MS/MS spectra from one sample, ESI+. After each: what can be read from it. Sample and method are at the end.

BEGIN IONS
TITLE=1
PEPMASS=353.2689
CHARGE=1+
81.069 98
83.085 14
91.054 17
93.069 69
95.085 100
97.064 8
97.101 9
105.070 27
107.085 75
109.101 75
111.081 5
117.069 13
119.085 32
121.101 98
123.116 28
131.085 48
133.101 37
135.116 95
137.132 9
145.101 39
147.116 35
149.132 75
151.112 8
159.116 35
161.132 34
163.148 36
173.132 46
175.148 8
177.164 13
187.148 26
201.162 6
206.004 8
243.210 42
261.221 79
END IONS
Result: Ion formula C21H37O4+; adduct and structure open. May be an in-source fragment. Elutes at 914 s.
Peak assignments: 261.221 C18H29O+; 243.210 C18H27+; 187.148 C14H19+; 177.164 C13H21+; 175.148 C13H19+; 173.132 C13H17+; 163.148 C12H19+; 161.132 C12H17+; 159.116 C12H15+; 151.112 C10H15O+; 149.132 C11H17+; 147.116 C11H15+; 145.101 C11H13+; 137.132 C10H17+; 135.116 C10H15+; 133.101 C10H13+; 131.085 C10H11+; 123.116 C9H15+; 121.101 C9H13+; 119.085 C9H11+; 117.069 C9H9+; 111.081 C7H11O+; 109.101 C8H13+; 107.085 C8H11+; 105.070 C8H9+; 97.101 C7H13+; 97.064 C6H9O+; 95.085 C7H11+; 93.069 C7H9+; 91.054 C7H7+; 83.085 C6H11+; 81.069 C6H9+

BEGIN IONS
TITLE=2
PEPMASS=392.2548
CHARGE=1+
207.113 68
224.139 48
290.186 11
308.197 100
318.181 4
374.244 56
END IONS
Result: Likely formula C21H33N3O4 ([M+H]+, ion C21H34N3O4+). Elutes at 919 s.
Peak assignments: 308.197 C18H28O4+•; 224.139 C11H18N3O2+; 207.113 C11H15N2O2+
Ranked candidates for C21H33N3O4 [M+H]+: CC(C)(C)C(=O)Nc1cc(NC(=O)C(C)(C)C)c(O)c(NC(=O)C(C)(C)C)c1 (in silico) (4%); CC(C)CC(=O)Nc1cc(NC(=O)CC(C)C)c(O)c(NC(=O)CC(C)C)c1 (in silico) (4%); CCCCC(=O)Nc1cc(NC(=O)CCCC)c(O)c(NC(=O)CCCC)c1 (in silico) (3%); none of these (89%)

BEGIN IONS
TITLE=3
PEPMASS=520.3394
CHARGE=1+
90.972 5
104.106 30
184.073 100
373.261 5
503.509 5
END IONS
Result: Level 3: LPC 18:2 | C26H50NO7P | [M+H]+. Elutes at 922 s.
Peak assignments: 184.073 C5H15NO4P+; 104.106 C5H14NO+

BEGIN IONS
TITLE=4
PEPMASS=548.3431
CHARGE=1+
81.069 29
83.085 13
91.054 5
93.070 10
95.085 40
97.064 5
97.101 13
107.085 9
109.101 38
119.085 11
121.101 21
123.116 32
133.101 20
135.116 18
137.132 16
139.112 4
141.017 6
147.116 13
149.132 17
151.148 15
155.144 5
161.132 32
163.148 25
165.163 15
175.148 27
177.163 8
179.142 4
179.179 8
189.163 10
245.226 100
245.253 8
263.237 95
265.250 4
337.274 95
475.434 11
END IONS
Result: Likely formula C27H46O10 ([M+NH4]+, ion C27H50NO10+). Elutes at 937 s.
Peak assignments: 263.237 C18H31O+; 245.226 C18H29+; 189.163 C14H21+; 179.179 C13H23+; 179.142 C12H19O+; 177.163 C13H21+; 175.148 C13H19+; 165.163 C12H21+; 163.148 C12H19+; 161.132 C12H17+; 151.148 C11H19+; 149.132 C11H17+; 147.116 C11H15+; 141.017 C6H5O4+; 139.112 C9H15O+; 137.132 C10H17+; 135.116 C10H15+; 133.101 C10H13+; 123.116 C9H15+; 121.101 C9H13+; 119.085 C9H11+; 109.101 C8H13+; 107.085 C8H11+; 97.101 C7H13+; 97.064 C6H9O+; 95.085 C7H11+; 93.070 C7H9+; 91.054 C7H7+; 83.085 C6H11+; 81.069 C6H9+

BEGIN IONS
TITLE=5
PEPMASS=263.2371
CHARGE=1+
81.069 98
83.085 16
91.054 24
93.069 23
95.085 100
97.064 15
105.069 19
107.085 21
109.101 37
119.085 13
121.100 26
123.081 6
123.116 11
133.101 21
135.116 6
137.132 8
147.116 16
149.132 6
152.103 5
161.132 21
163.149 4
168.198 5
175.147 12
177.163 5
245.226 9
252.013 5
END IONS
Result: Ion formula C18H31O+; adduct and structure open. Elutes at 939 s.
Peak assignments: 245.226 C18H29+; 177.163 C13H21+; 175.147 C13H19+; 161.132 C12H17+; 149.132 C11H17+; 147.116 C11H15+; 137.132 C10H17+; 135.116 C10H15+; 133.101 C10H13+; 123.116 C9H15+; 123.081 C8H11O+; 121.100 C9H13+; 119.085 C9H11+; 109.101 C8H13+; 107.085 C8H11+; 105.069 C8H9+; 97.064 C6H9O+; 95.085 C7H11+; 93.069 C7H9+; 91.054 C7H7+; 83.085 C6H11+; 81.069 C6H9+

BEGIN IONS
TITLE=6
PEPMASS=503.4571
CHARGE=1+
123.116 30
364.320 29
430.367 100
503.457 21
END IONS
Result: Best formula C32H58N2O2 as [M+H]+; not identified further. Elutes at 944 s.
Peak assignments: 503.457 C32H59N2O2+ (precursor); 430.367 C28H48NO2+; 364.320 C23H42NO2+; 123.116 C9H15+

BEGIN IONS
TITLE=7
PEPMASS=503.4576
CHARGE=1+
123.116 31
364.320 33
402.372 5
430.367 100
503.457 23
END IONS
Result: C32H59N2O2+ fits the precursor and fragments; [M+H]+ of C32H58N2O2. Structure not assigned. Elutes at 948 s.
Peak assignments: 503.457 C32H59N2O2+ (precursor); 430.367 C28H48NO2+; 402.372 C27H48NO+; 364.320 C23H42NO2+; 123.116 C9H15+

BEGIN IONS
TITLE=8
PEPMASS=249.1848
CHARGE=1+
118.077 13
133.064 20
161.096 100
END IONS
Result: Ion formula C16H25O2+; adduct and structure open. Elutes at 948 s.
Peak assignments: 161.096 C11H13O+; 133.064 C9H9O+; 118.077 C9H10+•

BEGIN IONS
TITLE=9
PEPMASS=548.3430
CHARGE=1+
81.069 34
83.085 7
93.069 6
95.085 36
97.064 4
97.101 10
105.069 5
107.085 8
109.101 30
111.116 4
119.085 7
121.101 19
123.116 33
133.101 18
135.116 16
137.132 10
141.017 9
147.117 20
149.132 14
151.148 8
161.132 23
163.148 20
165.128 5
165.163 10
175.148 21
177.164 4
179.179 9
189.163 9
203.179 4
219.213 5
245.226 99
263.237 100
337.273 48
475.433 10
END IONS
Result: Likely formula C27H46O10 ([M+NH4]+, ion C27H50NO10+). Elutes at 954 s.
Peak assignments: 263.237 C18H31O+; 245.226 C18H29+; 203.179 C15H23+; 189.163 C14H21+; 179.179 C13H23+; 177.164 C13H21+; 175.148 C13H19+; 165.163 C12H21+; 163.148 C12H19+; 161.132 C12H17+; 151.148 C11H19+; 149.132 C11H17+; 147.117 C11H15+; 141.017 C6H5O4+; 137.132 C10H17+; 135.116 C10H15+; 133.101 C10H13+; 123.116 C9H15+; 121.101 C9H13+; 119.085 C9H11+; 111.116 C8H15+; 109.101 C8H13+; 107.085 C8H11+; 105.069 C8H9+; 97.101 C7H13+; 97.064 C6H9O+; 95.085 C7H11+; 93.069 C7H9+; 83.085 C6H11+; 81.069 C6H9+

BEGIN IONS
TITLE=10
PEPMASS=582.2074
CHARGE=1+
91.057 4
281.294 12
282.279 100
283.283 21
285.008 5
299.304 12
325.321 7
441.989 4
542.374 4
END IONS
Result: No annotation. Elutes at 962 s.

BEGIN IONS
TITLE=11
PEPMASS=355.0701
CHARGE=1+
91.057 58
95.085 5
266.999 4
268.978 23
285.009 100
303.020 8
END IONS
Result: Unassigned. Elutes at 966 s.

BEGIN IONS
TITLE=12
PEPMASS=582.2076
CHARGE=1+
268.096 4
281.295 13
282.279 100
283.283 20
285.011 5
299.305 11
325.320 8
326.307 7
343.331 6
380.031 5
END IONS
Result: Not annotated. Elutes at 972 s.

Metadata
Organism: Sorghum bicolor
Mass spectrometer: Orbitrap Fusion
Preparation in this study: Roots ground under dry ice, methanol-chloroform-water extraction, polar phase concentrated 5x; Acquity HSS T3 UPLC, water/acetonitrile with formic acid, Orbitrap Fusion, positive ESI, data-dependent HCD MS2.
This injection: material: root; method: HSS T3 reversed-phase LC, positive ESI, Orbitrap Fusion; strain: accession PI29
Dataset: Sorghum Root Metabolomics
Accession: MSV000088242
